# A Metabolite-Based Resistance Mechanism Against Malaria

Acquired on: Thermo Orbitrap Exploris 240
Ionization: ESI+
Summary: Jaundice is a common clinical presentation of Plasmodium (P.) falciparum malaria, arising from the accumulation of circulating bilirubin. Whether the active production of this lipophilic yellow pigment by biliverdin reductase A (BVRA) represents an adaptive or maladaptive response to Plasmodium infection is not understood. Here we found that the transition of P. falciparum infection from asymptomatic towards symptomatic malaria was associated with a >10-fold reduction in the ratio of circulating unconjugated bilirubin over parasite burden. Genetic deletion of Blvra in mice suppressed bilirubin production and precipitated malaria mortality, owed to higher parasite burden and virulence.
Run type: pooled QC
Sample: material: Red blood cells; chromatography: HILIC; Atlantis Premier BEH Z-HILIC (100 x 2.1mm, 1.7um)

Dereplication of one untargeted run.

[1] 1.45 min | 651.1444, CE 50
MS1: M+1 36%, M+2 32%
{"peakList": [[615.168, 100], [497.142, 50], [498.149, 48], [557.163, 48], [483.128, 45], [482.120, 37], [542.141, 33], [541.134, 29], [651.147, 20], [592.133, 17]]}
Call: Not annotated.

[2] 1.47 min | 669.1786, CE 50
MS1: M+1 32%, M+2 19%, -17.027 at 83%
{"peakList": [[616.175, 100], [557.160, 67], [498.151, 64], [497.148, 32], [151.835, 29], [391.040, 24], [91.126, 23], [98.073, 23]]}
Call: Unassigned.

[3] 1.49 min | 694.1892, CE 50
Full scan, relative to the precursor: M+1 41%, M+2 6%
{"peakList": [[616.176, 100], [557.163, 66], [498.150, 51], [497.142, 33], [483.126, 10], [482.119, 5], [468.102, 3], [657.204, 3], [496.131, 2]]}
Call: No annotation.

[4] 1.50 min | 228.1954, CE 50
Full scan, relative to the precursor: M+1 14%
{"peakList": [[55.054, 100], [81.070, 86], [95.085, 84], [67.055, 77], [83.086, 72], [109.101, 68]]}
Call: Assigned ions: 95.085 C7H11+, 81.070 C6H9+, 67.055 C5H7+, 55.054 C4H7+. Composition C13H26NO2+; not identified further.

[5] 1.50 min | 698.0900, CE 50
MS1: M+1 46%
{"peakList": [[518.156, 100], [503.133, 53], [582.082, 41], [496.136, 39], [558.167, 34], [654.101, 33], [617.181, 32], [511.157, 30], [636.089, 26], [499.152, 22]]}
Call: Unassigned.

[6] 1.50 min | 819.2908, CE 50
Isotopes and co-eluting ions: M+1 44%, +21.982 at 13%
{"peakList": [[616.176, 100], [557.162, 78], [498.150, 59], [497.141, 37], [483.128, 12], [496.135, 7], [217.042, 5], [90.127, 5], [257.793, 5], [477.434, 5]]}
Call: No confident match or formula.

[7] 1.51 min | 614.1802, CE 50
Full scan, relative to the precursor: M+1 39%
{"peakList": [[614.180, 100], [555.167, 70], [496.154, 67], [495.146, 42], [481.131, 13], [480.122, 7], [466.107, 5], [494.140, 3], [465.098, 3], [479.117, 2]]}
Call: No confident match or formula.

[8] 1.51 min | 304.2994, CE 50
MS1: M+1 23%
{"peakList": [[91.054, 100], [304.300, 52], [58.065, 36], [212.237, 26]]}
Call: Assigned ions: 91.054 C7H7+, 58.065 C3H8N+. Composition C21H38N+; not identified further.

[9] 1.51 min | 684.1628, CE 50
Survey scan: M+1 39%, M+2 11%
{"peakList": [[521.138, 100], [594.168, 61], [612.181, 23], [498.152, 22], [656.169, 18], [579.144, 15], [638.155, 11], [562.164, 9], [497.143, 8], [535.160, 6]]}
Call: Not annotated.

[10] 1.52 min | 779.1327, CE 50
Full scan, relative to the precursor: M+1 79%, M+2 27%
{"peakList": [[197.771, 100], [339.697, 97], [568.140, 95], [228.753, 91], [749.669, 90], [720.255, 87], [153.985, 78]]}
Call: Not annotated.

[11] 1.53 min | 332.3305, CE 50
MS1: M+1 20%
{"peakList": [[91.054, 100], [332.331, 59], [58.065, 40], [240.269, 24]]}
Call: Fragment formulas: 240.269 C16H34N+, 91.054 C7H7+, 58.065 C3H8N+. [M]+ of C23H42N: Benzyl-dimethyl-tetradecylammonium, CCCCCCCCCCCCCC[N+](C)(C)Cc1ccccc1, or an isomer much like it.
Structure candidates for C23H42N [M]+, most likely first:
- Benzyl-dimethyl-tetradecylammonium, CCCCCCCCCCCCCC[N+](C)(C)Cc1ccccc1: 97%
- other: 3%

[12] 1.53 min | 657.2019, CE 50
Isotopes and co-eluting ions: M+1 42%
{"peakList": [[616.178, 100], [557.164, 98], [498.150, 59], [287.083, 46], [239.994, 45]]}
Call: No annotation.

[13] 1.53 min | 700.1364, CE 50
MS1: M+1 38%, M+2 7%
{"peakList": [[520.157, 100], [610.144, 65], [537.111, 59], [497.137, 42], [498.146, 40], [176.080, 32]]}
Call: No annotation.

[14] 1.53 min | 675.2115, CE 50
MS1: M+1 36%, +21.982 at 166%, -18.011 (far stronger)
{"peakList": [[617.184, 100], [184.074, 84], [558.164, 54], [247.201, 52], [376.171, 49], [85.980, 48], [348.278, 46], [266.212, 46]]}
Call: No confident match or formula.

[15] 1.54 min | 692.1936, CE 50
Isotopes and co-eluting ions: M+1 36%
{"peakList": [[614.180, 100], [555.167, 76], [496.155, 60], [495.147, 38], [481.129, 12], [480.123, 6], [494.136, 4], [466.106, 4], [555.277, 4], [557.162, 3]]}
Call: Unknown.

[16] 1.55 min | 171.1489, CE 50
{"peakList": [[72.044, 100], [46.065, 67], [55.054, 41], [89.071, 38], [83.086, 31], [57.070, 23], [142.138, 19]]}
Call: Fragments: 89.071 C3H9N2O+, 83.086 C6H11+, 72.044 C3H6NO+, 57.070 C4H9+, 55.054 C4H7+, 46.065 C2H8N+. C9H18N2O, seen as [M+H]+; assigned to 3-Cyclohexyl-1,1-dimethylurea, CN(C)C(=O)NC1CCCCC1.
Structure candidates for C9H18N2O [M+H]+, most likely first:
- 3-Cyclohexyl-1,1-dimethylurea, CN(C)C(=O)NC1CCCCC1: 91%
- other: 9%

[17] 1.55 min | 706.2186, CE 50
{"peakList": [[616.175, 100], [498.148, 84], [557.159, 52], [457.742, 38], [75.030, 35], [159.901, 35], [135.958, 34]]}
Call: Unknown.

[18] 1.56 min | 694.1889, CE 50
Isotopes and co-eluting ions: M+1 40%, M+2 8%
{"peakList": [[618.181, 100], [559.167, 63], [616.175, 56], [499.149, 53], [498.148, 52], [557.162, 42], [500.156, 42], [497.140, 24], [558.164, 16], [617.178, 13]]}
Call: No annotation.

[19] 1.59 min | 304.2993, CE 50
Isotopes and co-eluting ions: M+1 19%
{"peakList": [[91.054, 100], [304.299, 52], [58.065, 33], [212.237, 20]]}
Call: Assigned ions: 212.237 C14H30N+, 91.054 C7H7+, 58.065 C3H8N+. [M]+ of C21H38N: Benzododecinium, CCCCCCCCCCCC[N+](C)(C)Cc1ccccc1, or an isomer much like it.
Structure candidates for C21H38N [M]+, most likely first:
- Benzododecinium, CCCCCCCCCCCC[N+](C)(C)Cc1ccccc1: 97%
- other: 3%

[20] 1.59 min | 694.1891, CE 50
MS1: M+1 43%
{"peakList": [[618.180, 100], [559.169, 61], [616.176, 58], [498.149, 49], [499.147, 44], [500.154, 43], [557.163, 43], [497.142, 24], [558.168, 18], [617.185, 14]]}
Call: Unassigned.
